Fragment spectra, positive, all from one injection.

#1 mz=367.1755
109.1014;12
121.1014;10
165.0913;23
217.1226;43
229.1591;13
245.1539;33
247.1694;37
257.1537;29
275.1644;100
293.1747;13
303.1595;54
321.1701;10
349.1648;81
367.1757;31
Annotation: The ion is C19H27O7+. (p = 0.99).
Assigned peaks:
  109.1014: C8H13+
  121.1014: C9H13+
  165.0913: C10H13O2+
  217.1226: C14H17O2+
  229.1591: C16H21O+
  245.1539: C16H21O2+
  247.1694: C16H23O2+
  257.1537: C17H21O2+
  275.1644: C17H23O3+ (loss of C2H4O4)
  293.1747: C17H25O4+ (loss of C2H2O3)
  303.1595: C18H23O4+ (loss of CH2O2 + H2O)
  321.1701: C18H25O5+ (loss of CH2O2)
  349.1648: C19H25O6+ (loss of H2O)
  367.1757: precursor

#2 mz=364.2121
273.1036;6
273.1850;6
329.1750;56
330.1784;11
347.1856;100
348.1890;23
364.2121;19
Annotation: The ion is C20H30NO5+. (p = 0.95).
Assigned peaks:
  273.1850: C18H25O2+ (loss of C2H5NO3)
  329.1750: C20H25O4+ (loss of H2O + NH3)
  347.1856: C20H27O5+ (loss of NH3)
  364.2121: precursor

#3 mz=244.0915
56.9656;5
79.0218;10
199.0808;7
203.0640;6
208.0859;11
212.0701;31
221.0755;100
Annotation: Unassigned.

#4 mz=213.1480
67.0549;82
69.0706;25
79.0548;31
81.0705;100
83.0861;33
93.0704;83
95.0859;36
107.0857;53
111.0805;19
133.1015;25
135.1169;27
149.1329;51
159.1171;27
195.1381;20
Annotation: The ion is C12H21O3+. (p = 1.00).
Assigned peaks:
  67.0549: C5H7+
  69.0706: C5H9+
  79.0548: C6H7+
  81.0705: C6H9+
  83.0861: C6H11+
  93.0704: C7H9+
  95.0859: C7H11+
  107.0857: C8H11+
  111.0805: C7H11O+
  133.1015: C10H13+ (loss of C2H8O3)
  135.1169: C10H15+ (loss of C2H6O3)
  149.1329: C11H17+ (loss of CH2O2 + H2O)
  159.1171: C12H15+ (loss of 3 H2O)
  195.1381: C12H19O2+ (loss of H2O)
Chance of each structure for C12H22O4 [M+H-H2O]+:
  Dodecanedioic acid, O=C(O)CCCCCCCCCCC(=O)O (0.13)
  none of these (0.87)

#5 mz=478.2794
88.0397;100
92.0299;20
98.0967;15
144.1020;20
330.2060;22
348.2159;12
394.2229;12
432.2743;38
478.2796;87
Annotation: Ion C26H40NO7+, likely [M+H]+ of C26H39NO7; structure open. (p = 0.71).
Assigned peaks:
  88.0397: C3H6NO2+
  98.0967: C6H12N+
  144.1020: C7H14NO2+
  330.2060: C20H28NO3+
  348.2159: C20H30NO4+
  394.2229: C21H32NO6+ (loss of C5H8O)
  432.2743: C25H38NO5+ (loss of CH2O2)
  478.2796: precursor

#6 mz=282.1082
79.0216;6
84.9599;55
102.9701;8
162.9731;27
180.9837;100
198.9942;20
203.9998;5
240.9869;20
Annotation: Unassigned.

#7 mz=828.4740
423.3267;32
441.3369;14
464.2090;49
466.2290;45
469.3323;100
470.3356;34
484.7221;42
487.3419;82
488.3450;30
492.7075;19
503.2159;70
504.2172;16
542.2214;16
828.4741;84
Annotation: The ion is C42H70NO15+. (p = 0.91).
Assigned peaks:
  423.3267: C29H43O2+
  441.3369: C29H45O3+
  466.2290: C20H36NO11+
  469.3323: C30H45O4+
  487.3419: C30H47O5+
  542.2214: C22H38O15+•
  828.4741: precursor

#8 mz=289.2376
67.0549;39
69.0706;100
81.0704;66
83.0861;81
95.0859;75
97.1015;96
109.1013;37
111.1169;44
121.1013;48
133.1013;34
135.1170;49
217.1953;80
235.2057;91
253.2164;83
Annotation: The ion is C16H33O4+. Class: Fatty Acyls. (p = 1.00).
Assigned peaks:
  67.0549: C5H7+
  69.0706: C5H9+
  81.0704: C6H9+
  83.0861: C6H11+
  95.0859: C7H11+
  97.1015: C7H13+
  109.1013: C8H13+
  111.1169: C8H15+
  121.1013: C9H13+
  133.1013: C10H13+
  135.1170: C10H15+
  217.1953: C16H25+ (loss of H8O4)
  235.2057: C16H27O+ (loss of 3 H2O)
  253.2164: C16H29O2+ (loss of 2 H2O)

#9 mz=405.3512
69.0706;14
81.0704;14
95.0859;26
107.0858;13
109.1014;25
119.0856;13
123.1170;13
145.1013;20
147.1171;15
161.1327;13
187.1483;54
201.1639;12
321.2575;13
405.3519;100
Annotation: The ion is C30H45+. (p = 0.98).
Assigned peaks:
  69.0706: C5H9+
  81.0704: C6H9+
  95.0859: C7H11+
  107.0858: C8H11+
  109.1014: C8H13+
  119.0856: C9H11+
  123.1170: C9H15+
  145.1013: C11H13+
  147.1171: C11H15+
  161.1327: C12H17+
  187.1483: C14H19+
  201.1639: C15H21+
  321.2575: C24H33+ (loss of C6H12)
  405.3519: precursor

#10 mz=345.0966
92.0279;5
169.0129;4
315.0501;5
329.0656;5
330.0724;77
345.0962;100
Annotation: The ion is C18H17O7+. Class: Flavonoids. (p = 1.00).
Assigned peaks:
  169.0129: C7H5O5+
  315.0501: C16H11O7+ (loss of C2H6)
  329.0656: C17H13O7+ (loss of CH4)
  330.0724: C17H14O7+•
  345.0962: precursor

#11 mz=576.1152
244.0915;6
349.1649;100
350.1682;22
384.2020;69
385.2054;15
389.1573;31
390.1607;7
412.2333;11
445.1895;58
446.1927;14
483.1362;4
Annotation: No annotation.

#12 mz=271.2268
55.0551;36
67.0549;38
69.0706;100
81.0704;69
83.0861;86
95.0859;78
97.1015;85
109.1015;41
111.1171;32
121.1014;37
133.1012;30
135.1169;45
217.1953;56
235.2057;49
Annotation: The ion is C16H31O3+. Class: Fatty Acyls. (p = 1.00).
Assigned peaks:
  55.0551: C4H7+
  67.0549: C5H7+
  69.0706: C5H9+
  81.0704: C6H9+
  83.0861: C6H11+
  95.0859: C7H11+
  97.1015: C7H13+
  109.1015: C8H13+
  111.1171: C8H15+
  121.1014: C9H13+
  133.1012: C10H13+
  135.1169: C10H15+
  217.1953: C16H25+ (loss of 3 H2O)
  235.2057: C16H27O+ (loss of 2 H2O)

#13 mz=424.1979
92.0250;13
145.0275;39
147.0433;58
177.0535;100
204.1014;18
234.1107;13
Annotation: The ion is C22H26N5O4+. (p = 0.91).
Assigned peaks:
  92.0250: C4H2N3+
  147.0433: C9H7O2+
  177.0535: C8H7N3O2+•
  204.1014: C12H14NO2+
  234.1107: C11H14N4O2+•

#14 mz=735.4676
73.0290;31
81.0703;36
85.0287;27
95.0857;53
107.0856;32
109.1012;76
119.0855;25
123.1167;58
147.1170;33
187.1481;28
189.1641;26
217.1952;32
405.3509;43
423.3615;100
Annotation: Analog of Cauloside C (CC1(C)CCC2(C(=O)O)CCC3(C)C(=CCC4C5(C)CCC(OC6OCC(O)C(O)C6OC6OC(CO)C(O)C(O)C6O)C(C)(CO)C5CCC43C)C2C1); mass difference -31.9898, -O2. Likely C41H66O11, observed as [M+H]+. Most simply two oxygens fewer, position undetermined. The formula is firmer than the structure.
Assigned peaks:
  73.0290: C3H5O2+
  81.0703: C6H9+
  85.0287: C4H5O2+
  95.0857: C7H11+
  107.0856: C8H11+
  109.1012: C8H13+
  119.0855: C9H11+
  147.1170: C11H15+
  187.1481: C14H19+
  189.1641: C14H21+
  217.1952: C16H25+
  405.3509: C30H45+
  423.3615: C30H47O+

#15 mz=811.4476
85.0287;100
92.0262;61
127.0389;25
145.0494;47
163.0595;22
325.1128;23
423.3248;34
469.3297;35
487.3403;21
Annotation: Ion C42H67O15+, likely [M+H]+ of C42H66O15; structure open. (p = 0.93).
Assigned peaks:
  85.0287: C4H5O2+
  92.0262: C6H4O+•
  127.0389: C6H7O3+
  145.0494: C6H9O4+
  163.0595: C6H11O5+
  325.1128: C12H21O10+
  423.3248: C29H43O2+
  487.3403: C30H47O5+

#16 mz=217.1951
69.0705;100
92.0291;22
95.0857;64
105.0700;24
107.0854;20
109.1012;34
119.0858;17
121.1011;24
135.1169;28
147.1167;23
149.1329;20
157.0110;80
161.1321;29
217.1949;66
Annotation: The ion is C16H25+. (p = 0.92).
Assigned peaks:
  69.0705: C5H9+
  95.0857: C7H11+
  105.0700: C8H9+
  107.0854: C8H11+
  109.1012: C8H13+
  119.0858: C9H11+ (loss of C7H14)
  121.1011: C9H13+ (loss of C7H12)
  135.1169: C10H15+ (loss of C6H10)
  147.1167: C11H15+ (loss of C5H10)
  149.1329: C11H17+ (loss of C5H8)
  161.1321: C12H17+ (loss of C4H8)
  217.1949: precursor

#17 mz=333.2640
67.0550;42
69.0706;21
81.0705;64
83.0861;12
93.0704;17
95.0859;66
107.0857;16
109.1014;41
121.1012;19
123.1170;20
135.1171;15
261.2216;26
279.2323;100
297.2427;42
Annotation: Ion C18H37O5+, likely [M+H]+ of C18H36O5; structure open. (p = 0.98).
Assigned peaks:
  67.0550: C5H7+
  69.0706: C5H9+
  81.0705: C6H9+
  83.0861: C6H11+
  93.0704: C7H9+
  95.0859: C7H11+
  107.0857: C8H11+
  109.1014: C8H13+
  121.1012: C9H13+
  123.1170: C9H15+
  135.1171: C10H15+
  261.2216: C18H29O+ (loss of H8O4)
  279.2323: C18H31O2+ (loss of 3 H2O)
  297.2427: C18H33O3+ (loss of 2 H2O)
Chance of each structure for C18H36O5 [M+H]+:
  CCCCCC(O)C(O)CC(O)CCCCCCCCC(=O)O (in silico) (0.05)
  9,10,13-trihydroxystearic acid, CCCCCC(O)CCC(O)C(O)CCCCCCCC(=O)O (0.04)
  9,12,13-trihydroxyoctadecanoic acid, CCCCCC(O)C(O)CCC(O)CCCCCCCC(=O)O (in silico) (0.03)
  none of these (0.88)

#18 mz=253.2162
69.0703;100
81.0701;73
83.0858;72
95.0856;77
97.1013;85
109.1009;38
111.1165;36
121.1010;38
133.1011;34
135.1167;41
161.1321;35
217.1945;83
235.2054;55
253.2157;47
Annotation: The ion is C16H29O2+. (p = 1.00).
Assigned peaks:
  69.0703: C5H9+
  81.0701: C6H9+
  83.0858: C6H11+
  95.0856: C7H11+
  97.1013: C7H13+
  109.1009: C8H13+
  111.1165: C8H15+
  121.1010: C9H13+
  133.1011: C10H13+
  135.1167: C10H15+
  217.1945: C16H25+ (loss of 2 H2O)
  235.2054: C16H27O+ (loss of H2O)
  253.2157: precursor

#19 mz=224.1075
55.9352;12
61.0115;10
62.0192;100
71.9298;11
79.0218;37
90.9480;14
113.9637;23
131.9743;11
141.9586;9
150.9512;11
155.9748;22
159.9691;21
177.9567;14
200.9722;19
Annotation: No annotation.

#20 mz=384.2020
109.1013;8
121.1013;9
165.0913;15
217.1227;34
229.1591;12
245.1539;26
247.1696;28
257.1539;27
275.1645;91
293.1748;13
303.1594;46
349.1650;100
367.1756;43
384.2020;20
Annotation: Ion C19H30NO7+, likely [M+NH4]+ of C19H26O7; structure open. (p = 0.99).
Assigned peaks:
  109.1013: C8H13+
  121.1013: C9H13+
  165.0913: C10H13O2+
  217.1227: C14H17O2+
  229.1591: C16H21O+
  245.1539: C16H21O2+
  247.1696: C16H23O2+
  257.1539: C17H21O2+
  275.1645: C17H23O3+
  293.1748: C17H25O4+ (loss of C2H5NO3)
  303.1594: C18H23O4+ (loss of CH7NO3)
  349.1650: C19H25O6+ (loss of H2O + NH3)
  367.1756: C19H27O7+ (loss of NH3)
  384.2020: precursor
